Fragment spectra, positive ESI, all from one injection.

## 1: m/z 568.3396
strong (>30%): 184.0731 [C5H15NO4P+]
medium (5-30%): 568.3385 [C30H51NO7P+ precursor] 124.9991 [C2H6O4P+] 86.0959 [C5H12N+]
weak (<5%): 566.3204
Annotation: The ion is C30H51NO7P+. Likely class: Glycerophospholipids. Confidence 0.98. It comes off at 720 s.

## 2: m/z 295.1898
strong (>30%): 277.1800 [C17H25O3+] 137.0597 [C8H9O2+]
medium (5-30%): 278.1825 249.1835 138.0640 111.0445 [C6H7O2+] 109.0655 [C7H9O+] 81.0699 [C6H9+]
weak (<5%): 231.1741 [C16H23O+]
Annotation: C17H27O4+; most likely C17H26O4 as [M+H]+. No structure assigned. Confidence 0.97. It comes off at 698 s.

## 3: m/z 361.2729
strong (>30%): 361.2725 [C23H37O3+ precursor] 93.0701 [C7H9+] 91.0542 [C7H7+] 79.0543 [C6H7+]
medium (5-30%): 269.2249 203.1788 [C15H23+] 171.1167 [C13H15+] 147.1162 [C11H15+] 145.1011 [C11H13+] 133.1005 [C10H13+] 131.0847 [C10H11+] 129.0540 [C6H9O3+] 121.1005 [C9H13+] 119.0855 [C9H11+] 117.0697 [C9H9+] 109.1010 [C8H13+] 107.0851 [C8H11+] 105.0697 [C8H9+] 97.0647 [C6H9O+] 95.0857 [C7H11+] 81.0700 [C6H9+] 77.0386 [C6H5+] 67.0544 [C5H7+]
weak (<5%): 159.1166 [C12H15+] 157.1002 143.0845 135.1179 [C10H15+] 123.0798 [C8H11O+]
Annotation: The ion is C23H37O3+. Confidence 1.00. It comes off at 729 s.

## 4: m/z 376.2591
strong (>30%): 376.2589 [C21H34N3O3+ precursor]
medium (5-30%): 302.1862 [C17H24N3O2+] 293.1867 [C16H25N2O3+] 292.2019 [C16H26N3O2+] 275.1751 [C16H23N2O2+] 218.1287 [C12H16N3O+] 209.1284 [C11H17N2O2+] 208.1443 [C11H18N3O+]
weak (<5%): 303.1893 294.1904 276.1790 274.1919 [C16H24N3O+] 219.1133 [C12H15N2O2+] 210.1310 210.1134 [C11H16NO3+] 191.1180 [C11H15N2O+] 126.0549 [C6H8NO2+] 125.0712 [C6H9N2O+]
Annotation: The ion is C21H34N3O3+. Confidence 0.94. It comes off at 620 s.

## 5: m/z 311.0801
strong (>30%): 311.0800 [C12H15N4O4S+ precursor] 156.0763 [C6H10N3O2+] 156.0111 [C6H6NO2S+] 108.0445 [C6H6NO+] 92.0498 [C6H6N+]
medium (5-30%): 245.1026 [C12H13N4O2+] 173.0580 [C9H7N3O+•] 157.0793 155.0679 154.0605 [C6H8N3O2+]
weak (<5%): 218.0228 [C6H8N3O4S+] 141.0527 127.0497 [C5H7N2O2+] 109.0467 93.0543
Annotation: Neutral formula C12H14N4O4S ([M+H]+); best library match Sulfadimethoxine, SMILES COc1cc(NS(=O)(=O)c2ccc(N)cc2)nc(OC)n1. Could also be Sulfadoxine (COc1ncnc(NS(=O)(=O)c2ccc(N)cc2)c1OC). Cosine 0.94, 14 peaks. It comes off at 420 s.

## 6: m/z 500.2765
strong (>30%): 361.2722 359.2575 [C23H35O3+]
medium (5-30%): 500.2771 [C25H43NO7P+ precursor] 360.2614 133.1012 [C10H13+] 131.0852 [C10H11+] 129.0547 [C6H9O3+] 121.1011 [C9H13+] 119.0856 [C9H11+] 117.0699 [C9H9+] 107.0857 [C8H11+] 105.0703 [C8H9+] 95.0857 [C7H11+] 93.0703 [C7H9+] 91.0546 [C7H7+] 81.0700 [C6H9+] 79.0545 [C6H7+]
weak (<5%): 147.1160 [C11H15+] 145.1011 [C11H13+] 135.1171 [C10H15+]
Annotation: [M+H]+ of LPE 20:5, C25H42NO7P (rule-based lipid annotation). It comes off at 692 s.

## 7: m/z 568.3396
strong (>30%): 184.0729 [C5H15NO4P+]
medium (5-30%): 568.3376 [C30H51NO7P+ precursor] 185.0760 124.9996 [C2H6O4P+] 104.1070 [C5H14NO+] 86.0966 [C5H12N+]
Annotation: LPC 22:6, C30H50NO7P, [M+H]+; lysophosphatidylcholine by its class-specific fragments. It comes off at 736 s.

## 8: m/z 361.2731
strong (>30%): 361.2731 [C23H37O3+ precursor] 91.0545 [C7H7+]
medium (5-30%): 269.2257 [C20H29+] 203.1792 [C15H23+] 157.1011 [C12H13+] 147.1174 [C11H15+] 133.1007 [C10H13+] 131.0851 [C10H11+] 129.0547 [C6H9O3+] 121.1010 [C9H13+] 119.0854 [C9H11+] 117.0694 [C9H9+] 109.1010 [C8H13+] 107.0853 [C8H11+] 105.0700 [C8H9+] 95.0858 [C7H11+] 93.0699 [C7H9+] 81.0701 [C6H9+] 79.0543 [C6H7+] 77.0382 [C6H5+] 67.0546 [C5H7+]
weak (<5%): 171.1159 [C13H15+] 161.1319 [C12H17+] 145.1017 [C11H13+] 143.0851 [C11H11+] 97.0652 [C6H9O+] 69.0697 [C5H9+]
Annotation: The ion is C23H37O3+. Likely class: Fatty Acyls. Confidence 1.00. It comes off at 732 s.

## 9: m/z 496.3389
strong (>30%): 184.0735 [C5H15NO4P+]
medium (5-30%): 496.3399 [C24H51NO7P+ precursor] 125.0002 [C2H6O4P+] 86.0966 [C5H12N+]
weak (<5%): 185.0764
Annotation: [M+H]+ of LPC 16:0, C24H50NO7P (rule-based lipid annotation). It comes off at 741 s.

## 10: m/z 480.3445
strong (>30%): 480.3435 [C24H51NO6P+ precursor] 184.0730 [C5H15NO4P+] 104.1069 [C5H14NO+]
medium (5-30%): 166.0623 [C5H13NO3P+] 124.9993 [C2H6O4P+] 86.0965 [C5H12N+]
Annotation: The ion is C24H51NO6P+. Likely class: Glycerophospholipids. Confidence 1.00. It comes off at 736 s.

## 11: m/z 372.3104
strong (>30%): 372.3096 [C21H42NO4+ precursor] 85.0284 [C4H5O2+]
medium (5-30%): 144.1016 [C7H14NO2+] 86.0316
Annotation: The ion is C21H42NO4+. Confidence 0.99. It comes off at 743 s.

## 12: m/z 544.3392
strong (>30%): 184.0732 [C5H15NO4P+]
medium (5-30%): 544.3376 [C28H51NO7P+ precursor] 361.2736 [C23H37O3+] 185.0763 125.0001 [C2H6O4P+] 86.0970 [C5H12N+] 86.0605 [C4H8NO+]
weak (<5%): 104.1078 [C5H14NO+]
Annotation: Fragments are those of a lysophosphatidylcholine. Mass fits LPC 20:4, C28H50NO7P, as [M+H]+. It comes off at 714 s.

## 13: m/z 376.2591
strong (>30%): 376.2587 [C21H34N3O3+ precursor]
medium (5-30%): 302.1859 [C17H24N3O2+] 293.1866 [C16H25N2O3+] 292.2016 [C16H26N3O2+] 275.1750 [C16H23N2O2+] 218.1284 [C12H16N3O+] 209.1281 [C11H17N2O2+] 208.1442 [C11H18N3O+]
weak (<5%): 303.1895 294.1893 276.1783 274.1912 [C16H24N3O+] 219.1134 [C12H15N2O2+] 210.1311 210.1123 [C11H16NO3+] 191.1178 [C11H15N2O+] 126.0548 [C6H8NO2+] 125.0708 [C6H9N2O+]
Annotation: The ion is C21H34N3O3+. Confidence 0.94. It comes off at 621 s.

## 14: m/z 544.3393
strong (>30%): 184.0731 [C5H15NO4P+]
medium (5-30%): 544.3391 [C28H51NO7P+ precursor] 185.0765 124.9997 [C2H6O4P+] 104.1072 [C5H14NO+] 86.0966 [C5H12N+]
Annotation: Fragments are those of a lysophosphatidylcholine. Mass fits LPC 20:4, C28H50NO7P, as [M+H]+. It comes off at 744 s.

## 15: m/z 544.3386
strong (>30%): 184.0730 [C5H15NO4P+]
medium (5-30%): 544.3373 [C28H51NO7P+ precursor] 542.3217 361.2732 [C23H37O3+] 185.0761 124.9998 [C2H6O4P+] 86.0970 [C5H12N+] 86.0602 [C4H8NO+]
weak (<5%): 104.1069 [C5H14NO+]
Annotation: Level 3: LPC 20:4 | C28H50NO7P | [M+H]+. It comes off at 713 s.

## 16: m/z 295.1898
strong (>30%): 277.1790 [C17H25O3+] 137.0595 [C8H9O2+]
medium (5-30%): 278.1830 249.1842 [C16H25O2+] 231.1749 [C16H23O+] 138.0639 111.0445 [C6H7O2+] 109.0650 [C7H9O+] 81.0699 [C6H9+]
weak (<5%): 161.0963 [C11H13O+]
Annotation: C17H27O4+; most likely C17H26O4 as [M+H]+. No structure assigned. Confidence 0.97. It comes off at 701 s.

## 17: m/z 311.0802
strong (>30%): 311.0798 [C12H15N4O4S+ precursor] 156.0762 [C6H10N3O2+] 108.0445 [C6H6NO+] 92.0495 [C6H6N+]
medium (5-30%): 245.1030 [C12H13N4O2+] 218.0220 173.0580 [C9H7N3O+•] 157.0800 156.0110 [C6H6NO2S+] 155.0683 154.0604 [C6H8N3O2+] 93.0553
weak (<5%): 141.0525 127.0500 [C5H7N2O2+] 109.0477
Annotation: C12H14N4O4S, seen as [M+H]+. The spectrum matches Sulfadimethoxine, COc1cc(NS(=O)(=O)c2ccc(N)cc2)nc(OC)n1 (MSI level 2). Ambiguous: Sulfadoxine (COc1ncnc(NS(=O)(=O)c2ccc(N)cc2)c1OC) fits too. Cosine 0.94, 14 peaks. It comes off at 417 s.

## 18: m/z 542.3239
strong (>30%): 184.0729 [C5H15NO4P+]
medium (5-30%): 542.3232 [C28H49NO7P+ precursor] 185.0771 124.9999 [C2H6O4P+] 104.1068 [C5H14NO+] 86.0967 [C5H12N+]
Annotation: LPC 20:5, C28H48NO7P, [M+H]+; lysophosphatidylcholine by its class-specific fragments. The chain is known only by its carbons and double bonds. It comes off at 704 s.

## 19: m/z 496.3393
strong (>30%): 184.0728 [C5H15NO4P+]
medium (5-30%): 496.3393 [C24H51NO7P+ precursor] 185.0766 124.9999 [C2H6O4P+] 104.1067 [C5H14NO+] 86.0964 [C5H12N+]
Annotation: [M+H]+ of LPC 16:0, C24H50NO7P (rule-based lipid annotation). It comes off at 738 s.

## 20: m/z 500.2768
strong (>30%): 359.2575 [C23H35O3+]
medium (5-30%): 500.2768 [C25H43NO7P+ precursor] 361.2730 [C23H37O3+] 360.2604 133.1014 [C10H13+] 131.0849 [C10H11+] 129.0547 [C6H9O3+] 121.1009 [C9H13+] 119.0857 [C9H11+] 117.0701 [C9H9+] 107.0856 [C8H11+] 105.0702 [C8H9+] 95.0857 [C7H11+] 93.0701 [C7H9+] 91.0543 [C7H7+] 81.0702 [C6H9+] 79.0544 [C6H7+]
weak (<5%): 145.1013 [C11H13+] 67.0547 [C5H7+]
Annotation: lysophosphatidylethanolamine; LPE 20:5; C25H42NO7P; [M+H]+. It comes off at 694 s.

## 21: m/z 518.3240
strong (>30%): 184.0731 [C5H15NO4P+]
medium (5-30%): 518.3239 [C26H49NO7P+ precursor] 185.0767 125.0003 [C2H6O4P+] 104.1067 [C5H14NO+] 86.0968 [C5H12N+]
Annotation: Fragments are those of a lysophosphatidylcholine. Mass fits LPC 18:3, C26H48NO7P, as [M+H]+. Double-bond position and branching are not determined. It comes off at 699 s.

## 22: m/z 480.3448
strong (>30%): 480.3442 [C24H51NO6P+ precursor] 184.0730 [C5H15NO4P+] 104.1071 [C5H14NO+]
medium (5-30%): 166.0616 124.9993 [C2H6O4P+] 105.1100 86.0966 [C5H12N+]
Annotation: The ion is C24H51NO6P+. Confidence 1.00. It comes off at 735 s.

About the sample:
Organism or sample type: Orbicella faveolata
Acquired on: impact II
Preparation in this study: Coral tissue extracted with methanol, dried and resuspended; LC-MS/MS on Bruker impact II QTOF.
This injection: material: coral tissue extract; time: Winter
Project: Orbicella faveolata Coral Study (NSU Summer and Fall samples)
